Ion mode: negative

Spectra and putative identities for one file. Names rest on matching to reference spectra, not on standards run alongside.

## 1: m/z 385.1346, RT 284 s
strong (>30%): 207.087 [C8H15O6- (C6H10O6 lost)] 339.129 [C13H23O10- (CH2O2 lost)]
medium (5-30%): 59.014 [C2H3O2-] 71.014 [C3H3O2-] 73.029 [C3H5O2-] 85.029 [C4H5O2-] 89.024 [C3H5O3-] 101.024 [C4H5O3-] 113.024 [C5H5O3-] 131.035 [C5H7O4-] 161.045 [C6H9O5-] 217.258
weak (<5%): 83.014 111.008 217.235 307.208
Result: Ion formula C14H25O12-; adduct and structure open. Class: Organooxygen compounds. Confidence 1.00.

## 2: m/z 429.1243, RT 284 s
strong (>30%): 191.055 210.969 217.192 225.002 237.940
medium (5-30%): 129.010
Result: No confident match or formula.

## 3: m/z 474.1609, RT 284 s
strong (>30%): 113.024 [C5H5O3-] 148.040 [C8H6NO2-]
medium (5-30%): 59.014 [C2H3O2-] 64.019 [C4H2N-] 71.014 [C3H3O2-] 85.029 [C4H5O2-] 95.014 [C5H3O2-] 120.045 [C7H6NO-] 147.032 161.045 [C6H9O5-]
weak (<5%): 57.035 63.086 89.024 121.029 122.024 146.024 166.051 [C8H8NO3-] 361.154 428.015
Result: Level 4: C20H29NO12 | [M-H]-.

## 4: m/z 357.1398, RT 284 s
strong (>30%): 123.045 [C7H7O2-] 151.040 [C8H7O3-]
medium (5-30%): 59.014 [C2H3O2-] 71.014 [C3H3O2-] 96.960 120.954 135.043 195.030 [C9H7O5- (C4H18O6 lost)] 195.067
Result: Ion formula C13H25O11-; adduct and structure open. Another ion of the same compound would help confirm this. Confidence 0.93.

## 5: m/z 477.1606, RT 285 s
strong (>30%): 113.024 [C5H5O3-] 123.045 [C7H7O2-] 151.040 [C8H7O3-] 161.045 [C6H9O5-] 459.151
medium (5-30%): 59.014 [C2H3O2-] 71.014 [C3H3O2-] 85.029 [C4H5O2-] 89.024 [C3H5O3-] 95.014 [C5H3O2-] 109.029 150.032 [C8H6O3-•] 477.161 [precursor]
weak (<5%): 57.034 [C3H5O-] 101.024 [C4H5O3-] 122.037 143.035 [C6H7O4-] 149.024 163.061 205.051 367.125 460.155
Result: Level 3: related to the [M-H]- ion of Verbasoside, CC1OC(OC2C(O)C(CO)OC(OCCc3ccc(O)c(O)c3)C2O)C(O)C(O)C1O, with +O (+15.9949 Da). Likely C20H30O13, observed as [M-H]-. The scaffold is a hypothesis.

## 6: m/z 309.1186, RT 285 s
strong (>30%): 59.014 [C2H3O2-] 309.119 [precursor]
medium (5-30%): 71.014 [C3H3O2-] 85.029 [C4H5O2-] 89.024 [C3H5O3-] 101.024 [C4H5O3-] 113.024 [C5H5O3- (C7H16O6 lost)] 119.035 [C4H7O4- (C8H14O5 lost)] 129.056 [C6H9O3- (C6H12O6 lost)]
weak (<5%): 58.006 72.993 [C2HO3-] 73.029 [C3H5O2-] 83.050 87.009 [C3H3O3-] 95.014 [C5H3O2-] 111.045 [C6H7O2- (C6H14O7 lost)] 147.066 [C6H11O4- (C6H10O5 lost)] 161.045 [C6H9O5- (C6H12O4 lost)]
Result: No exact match. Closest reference: Trehalose, OCC1OC(OC2OC(CO)C(O)C(O)C2O)C(O)C(O)C1O ([M-H]- 341.1089), shifted by -31.9898 (-O2). Ion C12H21O9-, neutral C12H22O9. Probably two oxygens fewer; the site is not known.

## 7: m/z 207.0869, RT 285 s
strong (>30%): 59.014 [C2H3O2- (C6H12O4 lost)] 71.014 [C3H3O2- (C5H12O4 lost)] 73.029 [C3H5O2- (C5H10O4 lost)] 85.029 [C4H5O2- (C4H10O4 lost)] 101.024 [C4H5O3- (C4H10O3 lost)] 113.025 [C5H5O3- (C3H10O3 lost)]
medium (5-30%): 54.053 55.019 [C3H3O- (C5H12O5 lost)] 57.034 [C3H5O- (C5H10O5 lost)] 83.014 [C4H3O2- (C4H12O4 lost)] 86.001 99.009 [C4H3O3- (C4H12O3 lost)] 111.008 [C5H3O3- (C3H12O3 lost)] 163.037 177.019 192.042 207.085 [precursor]
Result: Ion formula C8H15O6-; adduct and structure open. Class: Organooxygen compounds. Confidence 1.00. Co-elutes with 1, which gives this ion as a fragment: possibly formed in the source.

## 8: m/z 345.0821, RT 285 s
strong (>30%): 59.014 [C2H3O2-] 71.014 [C3H3O2-] 89.024 [C3H5O3-] 101.024 [C4H5O3-] 139.040 [C7H7O3-]
medium (5-30%): 85.029 [C4H5O2-] 87.009 [C3H3O3-] 90.933 91.931 93.034 [C6H5O-] 101.924 106.928 107.926 109.029 [C6H5O2-] 111.020 113.024 [C5H5O3-] 119.035 [C4H7O4-] 121.029 [C7H5O2-] 165.019 [C8H5O4- (C6H12O6 lost)] 213.051 317.977 345.082 [precursor]
Result: C14H17O10-; most likely C14H18O10 as [M-H]-. No structure assigned. Confidence 0.93.

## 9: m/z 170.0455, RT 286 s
strong (>30%): 70.030 [C3H4NO- (C4H4O3 lost)] 126.056 [C6H8NO2- (CO2 lost)] 170.046 [precursor]
medium (5-30%): 59.014 [C2H3O2- (C5H5NO2 lost)] 84.045 [C4H6NO- (C3H2O3 lost)] 96.009 [C4H2NO2- (C3H6O2 lost)] 98.062 [C5H8NO- (C2O3 lost)] 99.926 110.025 [C5H4NO2- (C2H4O2 lost)]
weak (<5%): 57.889 90.990 115.920 133.821 152.036 [C7H6NO3- (H2O lost)]
Result: Ion formula C7H8NO4-; adduct and structure open. Confidence 1.00.

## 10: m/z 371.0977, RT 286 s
strong (>30%): 191.056 [C7H11O6- (C9H8O4 lost)]
medium (5-30%): 85.029 [C4H5O2-] 93.034 [C6H5O-] 135.045 [C8H7O2-] 371.098 [precursor]
weak (<5%): 87.009 161.024 173.045 [C7H9O5- (C9H10O5 lost)] 192.059 353.087
Result: C16H19O10-; most likely C16H20O10 as [M-H]-. No structure assigned. Class: Organooxygen compounds. Confidence 0.91.
Ranked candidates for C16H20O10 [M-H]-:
  O=C(CC(O)c1ccc(O)c(O)c1)OC1CC(O)(C(=O)O)CC(O)C1O (0.25)
  O=C(O)C(Cc1ccc(O)c(O)c1)OC1CC(O)(C(=O)O)CC(O)C1O (0.03)
  not listed (0.72)

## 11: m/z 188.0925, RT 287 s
strong (>30%): 114.092 [C6H12NO- (C2H2O3 lost)] 142.087 [C7H12NO2- (CH2O2 lost)] 188.093 [precursor]
medium (5-30%): 58.030 [C2H4NO- (C6H10O3 lost)] 100.077 [C5H10NO- (C3H4O3 lost)] 146.082 [C6H12NO3- (C2H2O lost)]
weak (<5%): 68.050 [C4H6N- (C4H8O4 lost)] 82.038 83.003 159.894
Result: Ion formula C8H14NO4-; adduct and structure open. Confidence 1.00.

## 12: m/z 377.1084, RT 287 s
strong (>30%): 153.019 [C7H5O4-] 168.042 [C8H8O4-•] 331.103 [C14H19O9- (CH2O2 lost)]
medium (5-30%): 137.995 139.004 154.025 161.045 [C6H9O5-] 167.035 [C8H7O4-] 169.050 [C8H9O4-] 217.943
weak (<5%): 59.014 85.029 99.926 101.025 113.025 [C5H5O3-] 131.842 159.148 288.142 299.289 332.102
Result: Ion formula C15H21O11-; adduct and structure open. Class: Organooxygen compounds. Confidence 1.00.

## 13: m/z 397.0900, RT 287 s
strong (>30%): 99.008 [C4H3O3-] 397.089 [precursor]
medium (5-30%): 59.014 [C2H3O2-] 73.029 [C3H5O2-] 89.024 [C3H5O3-] 96.960 108.139 113.024 [C5H5O3-] 154.896 170.891
Result: C15H22ClO10-; most likely C15H22O10 as [M+Cl]-. No structure assigned. Another ion of the same compound would help confirm this. Confidence 0.93.

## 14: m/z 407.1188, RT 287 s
strong (>30%): 85.029 [C4H5O2-] 151.040 [C8H7O3-] 155.035 181.050 [C9H9O4-] 199.061 [C9H11O5-]
medium (5-30%): 59.014 [C2H3O2-] 68.998 71.014 [C3H3O2-] 81.034 [C5H5O-] 89.024 [C3H5O3-] 99.045 107.050 [C7H7O-] 111.045 113.024 [C5H5O3-] 119.035 [C4H7O4-] 123.045 [C7H7O2-] 125.024 [C6H5O3-] 135.045 [C8H7O2-] 137.024 [C7H5O3-] 163.040 [C9H7O3-] 217.253 361.115
Result: Tentative: catalpol (C15H22O10, [M+HCOO]-), OCC1OC(OC2OC=CC3C(O)C4OC4(CO)C23)C(O)C(O)C1O, or a close isomer. Class: Organooxygen compounds.

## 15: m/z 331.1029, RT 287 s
strong (>30%): 125.024 [C6H5O3-] 153.019 [C7H5O4- (C7H14O5 lost)] 168.042 [C8H8O4-•]
medium (5-30%): 110.001 124.016 137.996 149.995 151.004 167.035 [C8H7O4- (C6H12O5 lost)] 168.006 [C7H4O5-•] 169.015 [C7H5O5- (C7H14O4 lost)] 169.050 [C8H9O4- (C6H10O5 lost)]
weak (<5%): 61.991 109.029 [C6H5O2-] 139.003 153.991 154.025 166.028
Result: Ion formula C14H19O9-; adduct and structure open. Class: Organooxygen compounds. Confidence 1.00. Possibly an in-source product of 12.

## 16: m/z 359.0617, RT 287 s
strong (>30%): 69.035 [C4H5O-] 135.045 [C8H7O2-] 185.009 [C7H5O6- (C7H10O5 lost)]
medium (5-30%): 59.014 [C2H3O2-] 93.035 [C6H5O-] 97.029 [C5H5O2-] 99.009 [C4H3O3-] 141.019 [C6H5O4-] 151.040 [C8H7O3-] 211.060 [C10H11O5- (C4H4O6 lost)] 257.080 297.098 359.061 [precursor]
weak (<5%): 55.019 72.993 [C2HO3-] 85.030 [C4H5O2-] 109.029 124.040 136.016 169.136 173.045 [C7H9O5- (C7H6O6 lost)] 191.056 [C7H11O6- (C7H4O5 lost)]
Result: C14H15O11- fits the precursor and fragments; [M-H]- of C14H16O11. Structure not assigned.

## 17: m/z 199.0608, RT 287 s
strong (>30%): 68.998 [C3HO2- (C6H10O3 lost)] 85.029 [C4H5O2- (C5H6O3 lost)]
medium (5-30%): 81.034 [C5H5O- (C4H6O4 lost)] 83.050 [C5H7O- (C4H4O4 lost)] 93.035 [C6H5O- (C3H6O4 lost)] 97.029 [C5H5O2- (C4H6O3 lost)] 99.045 [C5H7O2- (C4H4O3 lost)] 107.050 [C7H7O- (C2H4O4 lost)] 111.045 [C6H7O2- (C3H4O3 lost)] 113.024 [C5H5O3- (C4H6O2 lost)] 123.045 [C7H7O2- (C2H4O3 lost)] 125.024 [C6H5O3- (C3H6O2 lost)] 137.025 [C7H5O3- (C2H6O2 lost)] 151.040 [C8H7O3- (CH4O2 lost)] 155.034 [C7H7O4- (C2H4O lost)] 155.893
weak (<5%): 57.034 96.960 99.925 109.029 [C6H5O2- (C3H6O3 lost)] 135.045 199.060 [precursor]
Result: Ion formula C9H11O5-; adduct and structure open. Confidence 0.99.

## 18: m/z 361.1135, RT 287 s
strong (>30%): 85.029 [C4H5O2-] 151.040 [C8H7O3-] 181.050 [C9H9O4- (C6H12O6 lost)]
medium (5-30%): 59.014 [C2H3O2-] 68.998 [C3HO2-] 71.014 [C3H3O2-] 81.035 [C5H5O-] 89.024 [C3H5O3-] 93.035 [C6H5O-] 107.050 [C7H7O-] 111.045 [C6H7O2-] 113.024 [C5H5O3-] 121.029 [C7H5O2-] 123.045 [C7H7O2-] 125.024 [C6H5O3-] 133.029 [C8H5O2-] 135.045 [C8H7O2-] 137.024 [C7H5O3-] 149.024 [C8H5O3-] 155.035 [C7H7O4-] 163.040 [C9H7O3- (C6H14O7 lost)] 199.061 [C9H11O5- (C6H10O5 lost)]
Result: Ion formula C15H21O10-; adduct and structure open. May be an in-source fragment. Confidence 1.00. May be an in-source fragment of 14.

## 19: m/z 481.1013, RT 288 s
strong (>30%): 59.014 [C2H3O2-] 74.991 [C2H3OS-] 89.024 [C3H5O3-] 481.102 [precursor]
medium (5-30%): 71.014 [C3H3O2-] 85.029 [C4H5O2-] 87.008 [C3H3O3-] 97.029 [C5H5O2-] 101.024 [C4H5O3-] 111.045 [C6H7O2-] 113.024 [C5H5O3-] 118.981 [C3H3O3S-] 119.035 [C4H7O4-] 123.045 [C7H7O2-] 151.040 [C8H7O3-] 163.039 [C9H7O3-] 179.055 [C6H11O6-] 181.050 [C9H9O4-] 197.026 199.060 [C9H11O5-] 215.037 [C9H11O4S-] 395.100 [C15H23O10S- (C3H2O3 lost)]
Result: Level 4: C18H25O13S-.

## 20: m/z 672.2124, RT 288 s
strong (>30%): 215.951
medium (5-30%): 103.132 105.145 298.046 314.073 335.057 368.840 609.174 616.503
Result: No annotation.

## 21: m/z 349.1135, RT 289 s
strong (>30%): 59.014 [C2H3O2-] 87.009 [C3H3O3-] 143.071 [C7H11O3-] 349.113 [precursor]
medium (5-30%): 71.014 [C3H3O2-] 83.050 [C5H7O-] 89.024 [C3H5O3-] 91.887 98.061 101.024 [C4H5O3-] 111.008 [C5H3O3-] 113.025 [C5H5O3-] 116.929 125.060 [C7H9O2-] 169.051 [C8H9O4- (C6H12O6 lost)] 187.061 [C8H11O5- (C6H10O5 lost)] 216.026 216.051
weak (<5%): 119.034 [C4H7O4-]
Result: Ion formula C14H21O10-; adduct and structure open. Confidence 0.98.

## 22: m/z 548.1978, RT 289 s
strong (>30%): 208.061 [C10H10NO4-]
medium (5-30%): 72.009 [C2H2NO2-] 147.045 [C9H7O2-] 191.035 [C10H7O4-]
weak (<5%): 89.995 209.064 350.939 467.662
Result: Formula only (level 4): ion C23H34NO14-; adduct uncertain.

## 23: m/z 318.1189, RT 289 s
strong (>30%): 59.014 [C2H3O2-] 71.014 [C3H3O2-] 89.024 [C3H5O3-] 116.928 318.119 [precursor]
medium (5-30%): 85.029 [C4H5O2-] 99.926 101.024 [C4H5O3-] 113.024 [C5H5O3-] 115.921 119.034 [C4H7O4- (C9H13NO4 lost)] 138.056 [C7H8NO2- (C6H12O6 lost)] 154.895 156.066 [C7H10NO3- (C6H10O5 lost)] 158.939 248.718
Result: C13H20NO8-; most likely C13H21NO8 as [M-H]-. No structure assigned. Confidence 0.94.

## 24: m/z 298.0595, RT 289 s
strong (>30%): 88.040 [C3H6NO2-] 96.960 [HO4S-] 216.157 298.060 [precursor]
medium (5-30%): 93.035 [C6H5O-] 99.044 [C5H7O2- (C4H9NO6S lost)] 137.024 [C7H5O3- (C2H11NO5S lost)] 146.082 [C6H12NO3- (C3H4O5S lost)] 218.103 [C9H16NO5- (SO3 lost)] 230.042 [C9H10O7-•]
Result: C9H16NO8S-; most likely C9H17NO8S as [M-H]-. No structure assigned. Class: Carboxylic acids and derivatives. Confidence 0.94.
Ranked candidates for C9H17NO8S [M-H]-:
  CC(C)(COS(=O)(=O)O)C(O)C(=O)NCCC(=O)O (in silico) (0.15)
  CC(C)(CO)C(O)C(=O)NCCC(=O)OS(=O)(=O)O (0.07)
  CC(C)(CO)C(OS(=O)(=O)O)C(=O)NCCC(=O)O (in silico) (0.06)
  not listed (0.72)

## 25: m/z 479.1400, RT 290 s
strong (>30%): 59.014 [C2H3O2-] 71.014 [C3H3O2-] 89.024 [C3H5O3-] 125.024 [C6H5O3-] 233.066 [C9H13O7-] 293.087 [C11H17O9- (C8H10O5 lost)] 433.136
medium (5-30%): 73.029 [C3H5O2-] 83.014 [C4H3O2-] 85.029 [C4H5O2-] 97.029 [C5H5O2-] 99.009 [C4H3O3-] 101.024 [C4H5O3-] 113.024 [C5H5O3-] 115.040 [C5H7O3-] 124.016 [C6H4O3-•] 131.035 [C5H7O4-] 139.040 [C7H7O3-] 149.045 [C5H9O5-] 151.040 [C8H7O3-] 191.056 [C7H11O6-] 217.106
Result: Ion formula C19H27O14-; adduct and structure open. Class: Organooxygen compounds. Confidence 0.99.
